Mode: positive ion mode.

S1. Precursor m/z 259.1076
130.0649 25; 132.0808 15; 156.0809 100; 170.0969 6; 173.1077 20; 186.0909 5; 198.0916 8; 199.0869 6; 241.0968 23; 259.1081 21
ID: Likely formula C14H14N2O3 ([M+H]+, ion C14H15N2O3+). RT 3.0 min.
Chance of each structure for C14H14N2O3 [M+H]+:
0.11 O=C(O)CC(=O)N1CCc2c([nH]c3ccccc23)C1 (in silico)
0.05 4-(1H-indol-3-yl)-2-oxopiperidine-3-carboxylic acid, O=C(O)C1C(=O)NCCC1c1c[nH]c2ccccc12
0.04 4-(1-methylindol-3-yl)-2-oxopyrrolidine-3-carboxylic acid, Cn1cc(C2CNC(=O)C2C(=O)O)c2ccccc21
0.80 not listed
Assigned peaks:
130.0649 C9H8N+ (C5H7NO3 lost)
132.0808 C9H10N+ (C5H5NO3 lost)
156.0809 C11H10N+ (C3H5NO3 lost)
170.0969 C12H12N+ (C2H3NO3 lost)
173.1077 C11H13N2+ (C3H2O3 lost)
186.0909 C12H12NO+ (C2H3NO2 lost)
198.0916 C13H12NO+ (CH3NO2 lost)
199.0869 C12H11N2O+ (C2H4O2 lost)
241.0968 C14H13N2O2+ (H2O lost)
259.1081 precursor

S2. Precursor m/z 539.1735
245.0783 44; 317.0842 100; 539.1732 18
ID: Likely formula C23H32O13 ([M+Na]+, ion C23H32NaO13+). RT 3.0 min.
Assigned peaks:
245.0783 C12H14NaO4+
317.0842 C11H18NaO9+
539.1732 precursor

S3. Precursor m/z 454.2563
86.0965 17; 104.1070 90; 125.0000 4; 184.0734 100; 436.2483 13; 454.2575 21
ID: Likely formula C20H40NO8P ([M+H]+, ion C20H41NO8P+). Likely class: Glycerophospholipids. RT 3.0 min.
Assigned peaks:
86.0965 C5H12N+
104.1070 C5H14NO+
184.0734 C5H15NO4P+
454.2575 precursor

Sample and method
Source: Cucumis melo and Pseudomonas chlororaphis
Instrument: Q Exactive
Preparation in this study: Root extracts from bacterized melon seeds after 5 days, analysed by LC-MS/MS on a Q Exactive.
Run details: setting: root position: extremo; material: seed root; strain: 3610; time: 5 days
Project: Bacterized roots 3
MassIVE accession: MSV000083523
